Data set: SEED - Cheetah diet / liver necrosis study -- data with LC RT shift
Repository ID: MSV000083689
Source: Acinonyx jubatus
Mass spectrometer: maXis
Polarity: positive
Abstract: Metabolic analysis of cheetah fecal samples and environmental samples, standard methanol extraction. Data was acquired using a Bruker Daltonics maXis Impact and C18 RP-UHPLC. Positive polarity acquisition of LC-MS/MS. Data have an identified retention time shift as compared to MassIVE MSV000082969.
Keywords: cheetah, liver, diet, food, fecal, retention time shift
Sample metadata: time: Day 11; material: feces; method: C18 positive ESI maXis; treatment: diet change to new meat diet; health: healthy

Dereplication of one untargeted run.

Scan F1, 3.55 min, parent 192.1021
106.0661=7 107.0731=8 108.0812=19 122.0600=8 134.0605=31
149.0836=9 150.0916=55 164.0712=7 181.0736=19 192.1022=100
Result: Peaks explained: 164.0712 C9H10NO2+, 150.0916 C9H12NO+, 134.0605 C8H8NO+, 122.0600 C7H8NO+, 108.0812 C7H10N+, 106.0661 C7H8N+. Ion formula C11H14NO2+; adduct and structure open. (p = 1.00)

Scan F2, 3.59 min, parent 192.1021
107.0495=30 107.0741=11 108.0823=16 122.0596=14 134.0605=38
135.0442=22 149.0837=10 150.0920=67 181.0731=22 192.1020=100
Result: Peaks explained: 150.0920 C9H12NO+, 135.0442 C8H7O2+, 134.0605 C8H8NO+, 122.0596 C7H8NO+, 107.0495 C7H7O+. Ion formula C11H14NO2+; adduct and structure open. Class: Pyridines and derivatives. (p = 1.00)

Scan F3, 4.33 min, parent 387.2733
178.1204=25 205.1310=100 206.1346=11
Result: Assigned ions: 205.1310 C10H18N2NaO+, 178.1204 C9H17NNaO+. Ion formula C20H36N4NaO2+; adduct and structure open. (p = 0.98)

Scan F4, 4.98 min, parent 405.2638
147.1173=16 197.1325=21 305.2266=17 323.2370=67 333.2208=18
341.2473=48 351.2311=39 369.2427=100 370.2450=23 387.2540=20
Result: Assigned ions: 369.2427 C24H33O3+, 323.2370 C23H31O+. Tentative: 3a-7,12-diketo-cholanic-acid (C24H36O5, [M+H]+), CC(CCC(=O)O)C1CCC2C3C(=O)CC4CC(O)CCC4(C)C3CC(=O)C12C, or a close isomer. Class: Lipids and lipid-like molecules / Steroids and steroid derivatives.

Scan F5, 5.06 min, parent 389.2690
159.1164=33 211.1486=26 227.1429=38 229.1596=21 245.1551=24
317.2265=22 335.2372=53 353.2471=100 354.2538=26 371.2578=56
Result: Peaks explained: 371.2578 C24H35O3+, 353.2471 C24H33O2+, 335.2372 C24H31O+, 227.1429 C16H19O+. Ion formula C24H37O4+; adduct and structure open. Class: Steroids and steroid derivatives. (p = 1.00).
Chance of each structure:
- 0.17 3-Dehydrocholic acid, CC(CCC(=O)O)C1CCC2C3C(O)CC4CC(=O)CCC4(C)C3CC(O)C12C as [M+H-H2O]+
- 0.16 3,12-Diketocholanic acid, CC(CCC(=O)O)C1CCC2C3CCC4CC(=O)CCC4(C)C3CC(=O)C12C as [M+H]+
- 0.04 CC(CCC(=O)O)C1CCC2C3CCC4CC(O)CC(=O)C4(C)C3CC(O)C12C as [M+H-H2O]+
- 0.63 not listed

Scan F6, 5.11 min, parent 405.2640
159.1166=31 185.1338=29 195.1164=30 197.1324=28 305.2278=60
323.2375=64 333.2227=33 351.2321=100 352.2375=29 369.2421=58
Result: Main product ions: 369.2421 C24H33O3+, 351.2321 C24H31O2+, 333.2227 C24H29O+, 323.2375 C23H31O+, 305.2278 C23H29+, 159.1166 C12H15+. C24H36O5, seen as [M+H]+. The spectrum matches 3a-7,12-diketo-cholanic-acid, CC(CCC(=O)O)C1CCC2C3C(=O)CC4CC(O)CCC4(C)C3CC(=O)C12C (MSI level 2). Class: Steroids and steroid derivatives.

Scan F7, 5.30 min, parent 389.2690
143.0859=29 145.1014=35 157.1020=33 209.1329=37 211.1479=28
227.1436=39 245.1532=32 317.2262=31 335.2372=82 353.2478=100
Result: Assigned ions: 353.2478 C24H33O2+, 335.2372 C24H31O+, 227.1436 C16H19O+. Ion formula C24H37O4+; adduct and structure open. Class: Steroids and steroid derivatives. (p = 1.00)

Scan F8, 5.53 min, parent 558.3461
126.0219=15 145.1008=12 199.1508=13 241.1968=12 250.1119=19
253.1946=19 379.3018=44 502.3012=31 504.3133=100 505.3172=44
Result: Fragments: 379.3018 C27H39O+, 250.1119 C10H20NO4S+. Level 3: related to the [M+H]+ ion of a known compound, CC(CCC(O)C(C)C(=O)NCCS(=O)(=O)O)C1CCC2C3C(O)CC4CC(O)CCC4(C)C3CC(O)C12C, with -O (-15.9949 Da). Formula C29H51NO7S, [M+H]+. The scaffold is a hypothesis.

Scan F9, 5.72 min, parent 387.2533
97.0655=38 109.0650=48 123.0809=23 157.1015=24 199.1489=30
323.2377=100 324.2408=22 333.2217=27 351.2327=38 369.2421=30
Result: Fragments: 351.2327 C24H31O2+, 323.2377 C23H31O+, 109.0650 C7H9O+, 97.0655 C6H9O+. Ion formula C24H35O4+; adduct and structure open. Class: Steroids and steroid derivatives. (p = 1.00)

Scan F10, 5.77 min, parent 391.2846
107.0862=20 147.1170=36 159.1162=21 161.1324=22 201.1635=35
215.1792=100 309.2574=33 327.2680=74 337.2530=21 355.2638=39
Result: Losses: H4O2 (two waters) to 355.2638. [M+H]+, C24H38O4, CC(CCC(=O)O)C1CCC2C3CCC4CC(O)CCC4(C)C3CC(=O)C12C, 12-Ketolithocholic acid [level 2]. Class: Lipids and lipid-like molecules > Steroids and steroid derivatives.

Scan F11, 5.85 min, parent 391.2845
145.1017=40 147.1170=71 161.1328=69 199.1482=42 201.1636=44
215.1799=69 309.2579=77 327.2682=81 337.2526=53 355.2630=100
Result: The precursor loses H4O2 (two waters) to 355.2630. [M+H]+, C24H38O4, OC(=O)CCC(C)C1CCC2C3CCC4CC(O)CCC4(C)C3CC(=O)C12C, 12-Ketolithocholic acid [level 2]. Compound class: Lipids and lipid-like molecules / Steroids and steroid derivatives.

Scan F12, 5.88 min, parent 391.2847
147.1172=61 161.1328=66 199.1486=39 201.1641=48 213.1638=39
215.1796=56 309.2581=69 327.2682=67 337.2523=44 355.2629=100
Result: Peaks explained: 355.2629 C24H35O2+, 327.2682 C23H35O+, 309.2581 C23H33+, 215.1796 C16H23+, 161.1328 C12H17+, 147.1172 C11H15+. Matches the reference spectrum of 12-Ketolithocholic acid. Formula C24H38O4, ion [M+H]+, structure CC(CCC(=O)O)C1CCC2C3CCC4CC(O)CCC4(C)C3CC(=O)C12C. Compound class: Steroids and steroid derivatives.

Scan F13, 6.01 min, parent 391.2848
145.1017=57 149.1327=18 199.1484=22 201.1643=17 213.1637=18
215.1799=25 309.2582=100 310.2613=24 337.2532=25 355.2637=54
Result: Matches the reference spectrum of 12-Ketolithocholic acid. Formula C24H38O4, ion [M+H]+, structure CC(CCC(=O)O)C1CCC2C3CCC4CC(O)CCC4(C)C3CC(=O)C12C. Class: Steroids and steroid derivatives.

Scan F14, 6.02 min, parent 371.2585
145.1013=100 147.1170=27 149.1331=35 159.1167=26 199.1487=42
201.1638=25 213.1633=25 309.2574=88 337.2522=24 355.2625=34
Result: Fragments: 309.2574 C23H33+, 145.1013 C11H13+. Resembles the [M+H-2H2O]+ spectrum of 12-Ketolithocholic acid (CC(CCC(=O)O)C1CCC2C3CCC4CC(O)CCC4(C)C3CC(=O)C12C, m/z 355.2632); the precursor differs by +O. Ion formula C24H35O3+. Reads as an extra oxygen (hydroxylated or oxidized form). The link is tentative.

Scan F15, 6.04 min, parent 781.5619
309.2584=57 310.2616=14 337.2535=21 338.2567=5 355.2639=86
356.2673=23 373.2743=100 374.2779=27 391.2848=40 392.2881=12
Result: Fragments: 391.2848 C24H39O4+, 373.2743 C24H37O3+, 355.2639 C24H35O2+, 309.2584 C23H33+. Ion formula C48H77O8+; adduct and structure open. Class: Steroids and steroid derivatives. (p = 1.00)

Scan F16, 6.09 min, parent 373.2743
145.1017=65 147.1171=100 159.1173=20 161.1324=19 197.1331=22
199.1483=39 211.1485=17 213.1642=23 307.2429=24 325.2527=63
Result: Fragment formulas: 147.1171 C11H15+, 145.1017 C11H13+. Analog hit: 3-alpha-7-beta-12-keto | CC(CCC(=O)O)C1CCC2C3C(O)CC4CC(O)CCC4(C)C3CC(=O)C12C | [M+H-H2O]+ | delta -15.9949 | -O. Ion formula C24H37O3+. The formula is firmer than the structure. Co-elutes with F15, which gives this ion as a fragment: possibly formed in the source.

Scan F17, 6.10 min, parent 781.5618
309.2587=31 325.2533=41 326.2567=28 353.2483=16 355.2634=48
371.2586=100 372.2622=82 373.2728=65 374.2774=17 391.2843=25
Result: Main product ions: 371.2586 C24H35O3+, 355.2634 C24H35O2+. Ion formula C48H77O8+; adduct and structure open. Class: Steroids and steroid derivatives. (p = 0.95)

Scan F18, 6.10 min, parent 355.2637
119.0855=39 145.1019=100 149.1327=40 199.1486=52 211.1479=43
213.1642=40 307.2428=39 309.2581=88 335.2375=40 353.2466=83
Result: Ion formula C24H35O2+; adduct and structure open. Class: Steroids and steroid derivatives. May be an in-source fragment. (p = 1.00)

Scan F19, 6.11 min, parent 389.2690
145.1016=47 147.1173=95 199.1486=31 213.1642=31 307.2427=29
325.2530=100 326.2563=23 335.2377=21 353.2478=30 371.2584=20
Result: Peaks explained: 325.2530 C23H33O+, 213.1642 C16H21+, 147.1173 C11H15+, 145.1016 C11H13+. Ion formula C24H37O4+; adduct and structure open. Class: Steroids and steroid derivatives. (p = 1.00)

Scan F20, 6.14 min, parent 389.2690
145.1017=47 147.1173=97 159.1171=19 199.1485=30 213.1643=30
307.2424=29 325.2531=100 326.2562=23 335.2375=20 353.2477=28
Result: Peaks explained: 325.2531 C23H33O+, 147.1173 C11H15+. Ion formula C24H37O4+; adduct and structure open. Class: Steroids and steroid derivatives. (p = 1.00)

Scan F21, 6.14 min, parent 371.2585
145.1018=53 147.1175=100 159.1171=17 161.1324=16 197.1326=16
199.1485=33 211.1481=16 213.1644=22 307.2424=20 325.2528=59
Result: Fragment formulas: 325.2528 C23H33O+, 147.1175 C11H15+. Ion formula C24H35O3+; adduct and structure open. Class: Steroids and steroid derivatives. (p = 1.00)

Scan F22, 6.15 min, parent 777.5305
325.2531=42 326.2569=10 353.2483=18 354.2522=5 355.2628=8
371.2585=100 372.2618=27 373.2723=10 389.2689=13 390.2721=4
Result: Fragment formulas: 371.2585 C24H35O3+, 325.2531 C23H33O+. Ion formula C48H73O8+; adduct and structure open. Class: Steroids and steroid derivatives. (p = 0.98)

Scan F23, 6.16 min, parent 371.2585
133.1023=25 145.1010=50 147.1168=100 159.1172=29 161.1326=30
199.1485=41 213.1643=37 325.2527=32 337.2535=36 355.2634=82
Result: Peaks explained: 199.1485 C15H19+, 147.1168 C11H15+, 145.1010 C11H13+. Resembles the [M+H-2H2O]+ spectrum of 3a,4b,7a-trihydroxy-5b-cholanoic acid (CC(CCC(=O)O)C1CCC2C3C(O)CC4C(O)C(O)CCC4(C)C3CCC12C, m/z 373.2737); the precursor differs by -H2. That gives C24H35O3+. The link is tentative. Co-elutes with F19, which gives this ion as a fragment: possibly formed in the source.

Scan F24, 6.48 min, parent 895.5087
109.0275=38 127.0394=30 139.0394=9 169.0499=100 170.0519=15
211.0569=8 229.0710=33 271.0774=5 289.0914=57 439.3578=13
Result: Ion formula C47H75O16+; adduct and structure open. Class: Prenol lipids. (p = 0.94)

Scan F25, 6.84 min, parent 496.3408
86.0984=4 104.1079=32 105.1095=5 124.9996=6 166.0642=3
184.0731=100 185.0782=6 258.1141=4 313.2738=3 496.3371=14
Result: Main product ions: 184.0731 C5H15NO4P+, 124.9996 C2H6O4P+, 104.1079 C5H14NO+. Level 3: LPC 16:0 | C24H50NO7P | [M+H]+.

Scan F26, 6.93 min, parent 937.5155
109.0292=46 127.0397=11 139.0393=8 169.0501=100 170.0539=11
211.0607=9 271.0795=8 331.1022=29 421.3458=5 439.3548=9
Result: Ion formula C49H77O17+; adduct and structure open. Class: Prenol lipids. (p = 0.94)

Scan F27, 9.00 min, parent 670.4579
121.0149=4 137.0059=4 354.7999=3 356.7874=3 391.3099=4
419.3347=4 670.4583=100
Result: Unassigned.

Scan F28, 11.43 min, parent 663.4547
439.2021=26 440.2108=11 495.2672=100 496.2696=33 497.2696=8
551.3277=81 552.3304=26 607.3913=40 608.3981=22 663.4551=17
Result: Assigned ions: 607.3913 C38H56O4P+, 551.3277 C34H48O4P+, 495.2672 C30H40O4P+. Neutral formula C42H63O4P ([M+H]+); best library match Tris(2,4-di-tert-butylphenyl)phosphate, SMILES CC(C)(C)c1cc(C(C)(C)C)ccc1OP(=O)(Oc1ccc(C(C)(C)C)cc1C(C)(C)C)Oc1ccc(C(C)(C)C)cc1C(C)(C)C. Compound class: Organic acids and derivatives / Organic phosphoric acids and derivatives.

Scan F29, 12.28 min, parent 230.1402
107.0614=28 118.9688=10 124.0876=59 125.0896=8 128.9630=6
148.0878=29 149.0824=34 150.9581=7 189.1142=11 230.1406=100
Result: Assigned ions: 149.0824 C7H9N4+, 148.0878 C8H10N3+, 124.0876 C6H10N3+. Ion formula C12H16N5+; adduct and structure open. Class: Diazines. (p = 1.00)
